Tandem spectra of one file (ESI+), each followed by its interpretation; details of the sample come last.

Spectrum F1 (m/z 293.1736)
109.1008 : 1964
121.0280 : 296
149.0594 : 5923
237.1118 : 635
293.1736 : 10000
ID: The ion is C17H25O4+. (p = 1.00). Eluted at 735 s.
Peak formulas, by exact mass: 109.1008: C8H13+ | 121.0280: C7H5O2+ | 149.0594: C9H9O2+ | 237.1118: C13H17O4+ | 293.1736: C17H25O4+ precursor

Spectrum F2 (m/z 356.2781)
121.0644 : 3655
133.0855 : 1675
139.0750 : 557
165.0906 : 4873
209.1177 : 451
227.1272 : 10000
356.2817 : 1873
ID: The ion is C20H38NO4+. (p = 1.00). Eluted at 898 s.
Peak formulas, by exact mass: 121.0644: C8H9O+ | 139.0750: C8H11O2+ | 165.0906: C10H13O2+ | 227.1272: C12H19O4+ | 356.2817: C20H38NO4+ precursor

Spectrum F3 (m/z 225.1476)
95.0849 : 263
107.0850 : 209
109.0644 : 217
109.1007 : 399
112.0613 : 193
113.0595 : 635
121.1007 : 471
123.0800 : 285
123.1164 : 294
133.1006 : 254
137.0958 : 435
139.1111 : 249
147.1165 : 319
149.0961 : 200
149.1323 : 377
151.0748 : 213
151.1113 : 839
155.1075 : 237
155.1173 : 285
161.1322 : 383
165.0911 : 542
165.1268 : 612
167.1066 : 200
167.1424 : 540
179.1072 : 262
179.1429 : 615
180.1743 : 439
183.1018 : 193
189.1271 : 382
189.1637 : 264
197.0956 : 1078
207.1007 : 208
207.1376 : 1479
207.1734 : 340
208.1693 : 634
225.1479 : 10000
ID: The ion is C13H21O3+. (p = 0.92). Eluted at 357 s.
Peak formulas, by exact mass: 95.0849: C7H11+ | 107.0850: C8H11+ | 109.0644: C7H9O+ | 109.1007: C8H13+ | 113.0595: C6H9O2+ | 121.1007: C9H13+ | 123.0800: C8H11O+ | 123.1164: C9H15+ | 133.1006: C10H13+ | 137.0958: C9H13O+ | 139.1111: C9H15O+ | 147.1165: C11H15+ | 149.0961: C10H13O+ | 149.1323: C11H17+ | 151.0748: C9H11O2+ | 151.1113: C10H15O+ | 161.1322: C12H17+ | 165.0911: C10H13O2+ | 165.1268: C11H17O+ | 167.1066: C10H15O2+ | 167.1424: C11H19O+ | 179.1072: C11H15O2+ | 179.1429: C12H19O+ | 183.1018: C10H15O3+ | 189.1271: C13H17O+ | 207.1376: C13H19O2+ | 225.1479: C13H21O3+ precursor

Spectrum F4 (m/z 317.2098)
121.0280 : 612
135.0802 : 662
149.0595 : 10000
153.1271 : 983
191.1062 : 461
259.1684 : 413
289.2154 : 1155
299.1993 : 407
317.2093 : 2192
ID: The ion is C20H29O3+. (p = 0.99). Eluted at 576 s.
Peak formulas, by exact mass: 121.0280: C7H5O2+ | 135.0802: C9H11O+ | 149.0595: C9H9O2+ | 153.1271: C10H17O+ | 191.1062: C12H15O2+ | 259.1684: C17H23O2+ | 289.2154: C19H29O2+ | 299.1993: C20H27O2+ | 317.2093: C20H29O3+ precursor

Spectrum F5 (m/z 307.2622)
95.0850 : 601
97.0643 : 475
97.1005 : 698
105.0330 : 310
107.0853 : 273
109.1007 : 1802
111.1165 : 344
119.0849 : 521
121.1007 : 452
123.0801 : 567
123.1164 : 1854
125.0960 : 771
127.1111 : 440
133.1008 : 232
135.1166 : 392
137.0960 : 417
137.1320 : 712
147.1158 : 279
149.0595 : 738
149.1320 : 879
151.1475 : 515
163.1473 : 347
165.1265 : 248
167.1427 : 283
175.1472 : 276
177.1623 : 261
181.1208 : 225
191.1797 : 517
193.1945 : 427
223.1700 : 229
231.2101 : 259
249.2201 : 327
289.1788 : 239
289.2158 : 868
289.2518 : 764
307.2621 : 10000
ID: Likely formula C20H34O2 ([M+H]+, ion C20H35O2+). (p = 0.85). Eluted at 683 s.
Peak formulas, by exact mass: 95.0850: C7H11+ | 97.0643: C6H9O+ | 97.1005: C7H13+ | 105.0330: C7H5O+ | 107.0853: C8H11+ | 109.1007: C8H13+ | 111.1165: C8H15+ | 119.0849: C9H11+ | 121.1007: C9H13+ | 123.0801: C8H11O+ | 123.1164: C9H15+ | 125.0960: C8H13O+ | 127.1111: C8H15O+ | 133.1008: C10H13+ | 135.1166: C10H15+ | 137.0960: C9H13O+ | 137.1320: C10H17+ | 147.1158: C11H15+ | 149.1320: C11H17+ | 151.1475: C11H19+ | 163.1473: C12H19+ | 165.1265: C11H17O+ | 167.1427: C11H19O+ | 175.1472: C13H19+ | 191.1797: C14H23+ | 193.1945: C14H25+ | 223.1700: C14H23O2+ | 231.2101: C17H27+ | 249.2201: C17H29O+ | 289.2518: C20H33O+ | 307.2621: C20H35O2+ precursor

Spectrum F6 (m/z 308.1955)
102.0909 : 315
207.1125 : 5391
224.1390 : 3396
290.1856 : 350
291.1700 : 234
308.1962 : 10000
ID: Likely formula C16H25N3O3 ([M+H]+, ion C16H26N3O3+). (p = 0.98). Eluted at 613 s.
Peak formulas, by exact mass: 102.0909: C5H12NO+ | 207.1125: C11H15N2O2+ | 224.1390: C11H18N3O2+ | 290.1856: C16H24N3O2+ | 291.1700: C16H23N2O3+ | 308.1962: C16H26N3O3+ precursor

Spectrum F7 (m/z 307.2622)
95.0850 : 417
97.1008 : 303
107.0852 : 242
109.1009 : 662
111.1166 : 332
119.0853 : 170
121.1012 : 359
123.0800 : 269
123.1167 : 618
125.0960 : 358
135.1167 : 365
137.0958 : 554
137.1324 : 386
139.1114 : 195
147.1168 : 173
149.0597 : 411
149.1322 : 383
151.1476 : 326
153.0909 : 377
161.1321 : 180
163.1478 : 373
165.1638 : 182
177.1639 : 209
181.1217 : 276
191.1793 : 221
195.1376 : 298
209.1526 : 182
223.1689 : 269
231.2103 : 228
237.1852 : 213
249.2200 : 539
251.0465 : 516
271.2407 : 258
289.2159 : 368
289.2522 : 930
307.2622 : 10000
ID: The ion is C20H35O2+. (p = 1.00). Eluted at 937 s.
Peak formulas, by exact mass: 95.0850: C7H11+ | 97.1008: C7H13+ | 107.0852: C8H11+ | 109.1009: C8H13+ | 111.1166: C8H15+ | 119.0853: C9H11+ | 121.1012: C9H13+ | 123.0800: C8H11O+ | 123.1167: C9H15+ | 125.0960: C8H13O+ | 135.1167: C10H15+ | 137.0958: C9H13O+ | 137.1324: C10H17+ | 139.1114: C9H15O+ | 147.1168: C11H15+ | 149.1322: C11H17+ | 151.1476: C11H19+ | 153.0909: C9H13O2+ | 161.1321: C12H17+ | 163.1478: C12H19+ | 165.1638: C12H21+ | 177.1639: C13H21+ | 181.1217: C11H17O2+ | 191.1793: C14H23+ | 195.1376: C12H19O2+ | 209.1526: C13H21O2+ | 223.1689: C14H23O2+ | 231.2103: C17H27+ | 237.1852: C15H25O2+ | 249.2200: C17H29O+ | 271.2407: C20H31+ | 289.2522: C20H33O+ | 307.2622: C20H35O2+ precursor

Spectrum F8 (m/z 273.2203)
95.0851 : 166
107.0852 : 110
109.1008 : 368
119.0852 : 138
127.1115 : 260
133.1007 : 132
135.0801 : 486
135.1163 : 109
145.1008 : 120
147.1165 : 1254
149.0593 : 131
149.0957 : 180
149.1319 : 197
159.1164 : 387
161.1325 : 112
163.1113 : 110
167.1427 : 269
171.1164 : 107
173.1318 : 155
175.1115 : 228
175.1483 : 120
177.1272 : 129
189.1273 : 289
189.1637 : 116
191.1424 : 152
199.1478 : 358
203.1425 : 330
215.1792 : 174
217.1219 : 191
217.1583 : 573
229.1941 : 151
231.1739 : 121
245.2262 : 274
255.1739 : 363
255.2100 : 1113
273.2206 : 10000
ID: The ion is C19H29O+. (p = 1.00). Eluted at 1007 s.
Peak formulas, by exact mass: 95.0851: C7H11+ | 107.0852: C8H11+ | 109.1008: C8H13+ | 119.0852: C9H11+ | 127.1115: C8H15O+ | 133.1007: C10H13+ | 135.0801: C9H11O+ | 135.1163: C10H15+ | 145.1008: C11H13+ | 147.1165: C11H15+ | 149.0957: C10H13O+ | 149.1319: C11H17+ | 159.1164: C12H15+ | 161.1325: C12H17+ | 163.1113: C11H15O+ | 167.1427: C11H19O+ | 171.1164: C13H15+ | 173.1318: C13H17+ | 175.1115: C12H15O+ | 175.1483: C13H19+ | 177.1272: C12H17O+ | 189.1273: C13H17O+ | 189.1637: C14H21+ | 191.1424: C13H19O+ | 199.1478: C15H19+ | 203.1425: C14H19O+ | 215.1792: C16H23+ | 217.1583: C15H21O+ | 229.1941: C17H25+ | 231.1739: C16H23O+ | 245.2262: C18H29+ | 255.2100: C19H27+ | 273.2206: C19H29O+ precursor

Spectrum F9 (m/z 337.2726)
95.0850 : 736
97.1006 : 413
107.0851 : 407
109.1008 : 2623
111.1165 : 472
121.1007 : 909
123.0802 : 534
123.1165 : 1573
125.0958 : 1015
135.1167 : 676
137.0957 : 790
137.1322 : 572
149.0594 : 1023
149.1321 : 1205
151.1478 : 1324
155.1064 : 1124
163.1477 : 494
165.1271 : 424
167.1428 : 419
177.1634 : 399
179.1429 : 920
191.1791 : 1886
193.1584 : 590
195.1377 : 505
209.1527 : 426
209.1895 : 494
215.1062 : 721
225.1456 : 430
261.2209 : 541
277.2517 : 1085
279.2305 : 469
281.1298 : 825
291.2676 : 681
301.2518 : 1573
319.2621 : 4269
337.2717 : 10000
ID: The ion is C21H37O3+. (p = 0.99). Eluted at 611 s.
Peak formulas, by exact mass: 95.0850: C7H11+ | 97.1006: C7H13+ | 107.0851: C8H11+ | 109.1008: C8H13+ | 111.1165: C8H15+ | 121.1007: C9H13+ | 123.0802: C8H11O+ | 123.1165: C9H15+ | 125.0958: C8H13O+ | 135.1167: C10H15+ | 137.0957: C9H13O+ | 137.1322: C10H17+ | 149.0594: C9H9O2+ | 149.1321: C11H17+ | 151.1478: C11H19+ | 155.1064: C9H15O2+ | 163.1477: C12H19+ | 165.1271: C11H17O+ | 167.1428: C11H19O+ | 177.1634: C13H21+ | 179.1429: C12H19O+ | 191.1791: C14H23+ | 193.1584: C13H21O+ | 195.1377: C12H19O2+ | 209.1527: C13H21O2+ | 209.1895: C14H25O+ | 261.2209: C18H29O+ | 277.2517: C19H33O+ | 279.2305: C18H31O2+ | 291.2676: C20H35O+ | 301.2518: C21H33O+ | 319.2621: C21H35O2+ | 337.2717: C21H37O3+ precursor

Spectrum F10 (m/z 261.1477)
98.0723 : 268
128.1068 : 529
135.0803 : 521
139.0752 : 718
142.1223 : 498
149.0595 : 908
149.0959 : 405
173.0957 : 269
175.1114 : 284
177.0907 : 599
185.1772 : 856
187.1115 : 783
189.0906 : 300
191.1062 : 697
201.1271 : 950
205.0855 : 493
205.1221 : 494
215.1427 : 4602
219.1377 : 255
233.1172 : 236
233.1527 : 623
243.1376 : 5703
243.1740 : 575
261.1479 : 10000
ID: Likely formula C16H20O3 ([M+H]+, ion C16H21O3+). (p = 0.85). Eluted at 558 s.
Peak formulas, by exact mass: 135.0803: C9H11O+ | 139.0752: C8H11O2+ | 149.0595: C9H9O2+ | 149.0959: C10H13O+ | 173.0957: C12H13O+ | 175.1114: C12H15O+ | 177.0907: C11H13O2+ | 187.1115: C13H15O+ | 189.0906: C12H13O2+ | 191.1062: C12H15O2+ | 201.1271: C14H17O+ | 205.0855: C12H13O3+ | 205.1221: C13H17O2+ | 215.1427: C15H19O+ | 219.1377: C14H19O2+ | 233.1172: C14H17O3+ | 233.1527: C15H21O2+ | 243.1376: C16H19O2+ | 261.1479: C16H21O3+ precursor

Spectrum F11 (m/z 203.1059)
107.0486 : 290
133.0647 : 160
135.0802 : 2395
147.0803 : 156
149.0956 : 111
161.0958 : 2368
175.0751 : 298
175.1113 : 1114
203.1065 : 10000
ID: The ion is C13H15O2+. (p = 0.98). Eluted at 588 s.
Peak formulas, by exact mass: 107.0486: C7H7O+ | 133.0647: C9H9O+ | 135.0802: C9H11O+ | 147.0803: C10H11O+ | 149.0956: C10H13O+ | 161.0958: C11H13O+ | 175.0751: C11H11O2+ | 175.1113: C12H15O+ | 203.1065: C13H15O2+ precursor

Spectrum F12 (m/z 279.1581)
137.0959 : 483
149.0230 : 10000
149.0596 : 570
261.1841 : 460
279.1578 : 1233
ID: Likely formula C16H22O4 ([M+H]+, ion C16H23O4+). (p = 0.96). Eluted at 406 s.
Candidates for C16H22O4 [M+H]+, with the chance of each: Dibutyl phthalate, CCCCOC(=O)c1ccccc1C(=O)OCCCC: 0.30 | Diisobutyl phthalate, CC(C)COC(=O)c1ccccc1C(=O)OCC(C)C: 0.07 | MEHP, CCCCC(CC)COC(=O)c1ccccc1C(=O)O: 0.06 | Octyl hydrogen phthalate, CCCCCCCCOC(=O)c1ccccc1C(=O)O: 0.05 | none of these: 0.52
Peak formulas, by exact mass: 137.0959: C9H13O+ | 149.0230: C8H5O3+ | 149.0596: C9H9O2+ | 279.1578: C16H23O4+ precursor

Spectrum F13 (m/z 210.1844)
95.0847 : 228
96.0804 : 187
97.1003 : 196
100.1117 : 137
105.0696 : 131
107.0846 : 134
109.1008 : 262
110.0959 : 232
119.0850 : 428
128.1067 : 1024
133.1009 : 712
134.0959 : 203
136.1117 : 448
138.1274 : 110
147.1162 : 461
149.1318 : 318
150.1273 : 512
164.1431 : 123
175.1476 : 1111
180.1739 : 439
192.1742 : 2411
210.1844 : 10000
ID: The ion is C13H24NO+. (p = 0.99). Eluted at 533 s.
Peak formulas, by exact mass: 95.0847: C7H11+ | 96.0804: C6H10N+ | 97.1003: C7H13+ | 100.1117: C6H14N+ | 105.0696: C8H9+ | 107.0846: C8H11+ | 109.1008: C8H13+ | 110.0959: C7H12N+ | 128.1067: C7H14NO+ | 133.1009: C10H13+ | 136.1117: C9H14N+ | 138.1274: C9H16N+ | 147.1162: C11H15+ | 149.1318: C11H17+ | 150.1273: C10H16N+ | 164.1431: C11H18N+ | 175.1476: C13H19+ | 180.1739: C12H22N+ | 192.1742: C13H22N+ | 210.1844: C13H24NO+ precursor

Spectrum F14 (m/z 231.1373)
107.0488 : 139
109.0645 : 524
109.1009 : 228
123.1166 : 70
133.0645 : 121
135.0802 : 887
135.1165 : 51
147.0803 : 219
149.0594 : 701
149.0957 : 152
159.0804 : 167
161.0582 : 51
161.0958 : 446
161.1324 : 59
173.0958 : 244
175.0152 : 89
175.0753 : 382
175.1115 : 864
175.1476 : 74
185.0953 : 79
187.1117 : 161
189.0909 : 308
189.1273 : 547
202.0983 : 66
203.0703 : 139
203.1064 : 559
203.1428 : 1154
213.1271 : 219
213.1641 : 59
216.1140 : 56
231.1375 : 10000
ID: The ion is C15H19O2+. (p = 0.99). Eluted at 429 s.
Peak formulas, by exact mass: 107.0488: C7H7O+ | 109.0645: C7H9O+ | 109.1009: C8H13+ | 123.1166: C9H15+ | 133.0645: C9H9O+ | 135.0802: C9H11O+ | 135.1165: C10H15+ | 147.0803: C10H11O+ | 149.0594: C9H9O2+ | 149.0957: C10H13O+ | 159.0804: C11H11O+ | 161.0958: C11H13O+ | 161.1324: C12H17+ | 173.0958: C12H13O+ | 175.0753: C11H11O2+ | 175.1115: C12H15O+ | 175.1476: C13H19+ | 185.0953: C13H13O+ | 187.1117: C13H15O+ | 189.0909: C12H13O2+ | 189.1273: C13H17O+ | 203.1064: C13H15O2+ | 203.1428: C14H19O+ | 213.1271: C15H17O+ | 231.1375: C15H19O2+ precursor

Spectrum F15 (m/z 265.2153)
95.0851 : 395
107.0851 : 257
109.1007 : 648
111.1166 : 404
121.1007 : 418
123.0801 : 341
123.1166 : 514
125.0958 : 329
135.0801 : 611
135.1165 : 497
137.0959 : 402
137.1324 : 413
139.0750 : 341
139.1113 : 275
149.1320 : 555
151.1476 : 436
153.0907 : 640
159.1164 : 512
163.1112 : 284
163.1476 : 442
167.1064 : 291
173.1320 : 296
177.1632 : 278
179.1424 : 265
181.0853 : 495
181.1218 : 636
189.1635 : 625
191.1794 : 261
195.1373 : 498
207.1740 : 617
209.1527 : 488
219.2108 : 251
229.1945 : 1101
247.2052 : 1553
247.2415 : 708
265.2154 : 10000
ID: The ion is C17H29O2+. (p = 0.99). Eluted at 724 s.
Peak formulas, by exact mass: 95.0851: C7H11+ | 107.0851: C8H11+ | 109.1007: C8H13+ | 111.1166: C8H15+ | 121.1007: C9H13+ | 123.0801: C8H11O+ | 123.1166: C9H15+ | 125.0958: C8H13O+ | 135.0801: C9H11O+ | 135.1165: C10H15+ | 137.0959: C9H13O+ | 137.1324: C10H17+ | 139.0750: C8H11O2+ | 139.1113: C9H15O+ | 149.1320: C11H17+ | 151.1476: C11H19+ | 153.0907: C9H13O2+ | 163.1112: C11H15O+ | 163.1476: C12H19+ | 167.1064: C10H15O2+ | 177.1632: C13H21+ | 179.1424: C12H19O+ | 181.1218: C11H17O2+ | 189.1635: C14H21+ | 191.1794: C14H23+ | 195.1373: C12H19O2+ | 207.1740: C14H23O+ | 209.1527: C13H21O2+ | 219.2108: C16H27+ | 229.1945: C17H25+ | 247.2052: C17H27O+ | 265.2154: C17H29O2+ precursor

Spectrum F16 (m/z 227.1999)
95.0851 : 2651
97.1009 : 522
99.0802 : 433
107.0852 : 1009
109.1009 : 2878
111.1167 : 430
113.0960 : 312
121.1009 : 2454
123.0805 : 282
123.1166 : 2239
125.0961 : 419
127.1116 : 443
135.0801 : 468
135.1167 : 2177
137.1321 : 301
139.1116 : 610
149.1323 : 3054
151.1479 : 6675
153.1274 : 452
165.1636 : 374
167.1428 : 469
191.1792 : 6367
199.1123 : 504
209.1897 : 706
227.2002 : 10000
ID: The ion is C14H27O2+. (p = 1.00). Eluted at 535 s.
Peak formulas, by exact mass: 95.0851: C7H11+ | 97.1009: C7H13+ | 99.0802: C6H11O+ | 107.0852: C8H11+ | 109.1009: C8H13+ | 111.1167: C8H15+ | 113.0960: C7H13O+ | 121.1009: C9H13+ | 123.0805: C8H11O+ | 123.1166: C9H15+ | 125.0961: C8H13O+ | 127.1116: C8H15O+ | 137.1321: C10H17+ | 139.1116: C9H15O+ | 149.1323: C11H17+ | 151.1479: C11H19+ | 153.1274: C10H17O+ | 165.1636: C12H21+ | 167.1428: C11H19O+ | 191.1792: C14H23+ | 209.1897: C14H25O+ | 227.2002: C14H27O2+ precursor

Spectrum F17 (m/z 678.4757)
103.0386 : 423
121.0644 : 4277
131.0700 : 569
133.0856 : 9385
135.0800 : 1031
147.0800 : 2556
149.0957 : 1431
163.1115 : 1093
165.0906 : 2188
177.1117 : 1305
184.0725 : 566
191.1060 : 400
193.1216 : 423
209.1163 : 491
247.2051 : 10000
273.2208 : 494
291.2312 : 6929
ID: Likely formula C35H64O11 ([M+NH4]+, ion C35H68NO11+). (p = 0.82). Eluted at 922 s.
Candidates for C35H64O11 [M+NH4]+, with the chance of each: CCCCCCCCCc1ccc(OCCOCCOCCOCCOCCOCCOCCOCCOCCOCCO)cc1: 0.44 | none of these: 0.56
Peak formulas, by exact mass: 103.0386: C4H7O3+ | 121.0644: C8H9O+ | 131.0700: C6H11O3+ | 133.0856: C6H13O3+ | 135.0800: C9H11O+ | 147.0800: C10H11O+ | 149.0957: C10H13O+ | 163.1115: C11H15O+ | 165.0906: C10H13O2+ | 177.1117: C8H17O4+ | 191.1060: C12H15O2+ | 193.1216: C12H17O2+ | 209.1163: C12H17O3+ | 247.2051: C17H27O+ | 273.2208: C19H29O+ | 291.2312: C19H31O2+

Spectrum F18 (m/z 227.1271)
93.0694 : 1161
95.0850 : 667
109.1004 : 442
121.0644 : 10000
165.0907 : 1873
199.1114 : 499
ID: Likely formula C12H18O4 ([M+H]+, ion C12H19O4+). (p = 0.96). Eluted at 901 s.
Candidates for C12H18O4 [M+H]+, with the chance of each: 2-[2-(2-phenoxyethoxy)ethoxy]ethanol, OCCOCCOCCOc1ccccc1: 0.18 | none of these: 0.82
Peak formulas, by exact mass: 93.0694: C7H9+ | 95.0850: C7H11+ | 109.1004: C8H13+ | 121.0644: C8H9O+ | 165.0907: C10H13O2+

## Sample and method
Organism or sample type: Homo sapiens
Instrument: LTQ Orbitrap Velos
Material: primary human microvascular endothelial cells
Extract: MPLEx chloroform phase (lipids)
Time: 0 h
Treatment: mock infection
Method: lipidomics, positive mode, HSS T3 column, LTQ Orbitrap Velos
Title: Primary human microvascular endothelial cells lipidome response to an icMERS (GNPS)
Tags: omics, lipidomics, MERS-CoV
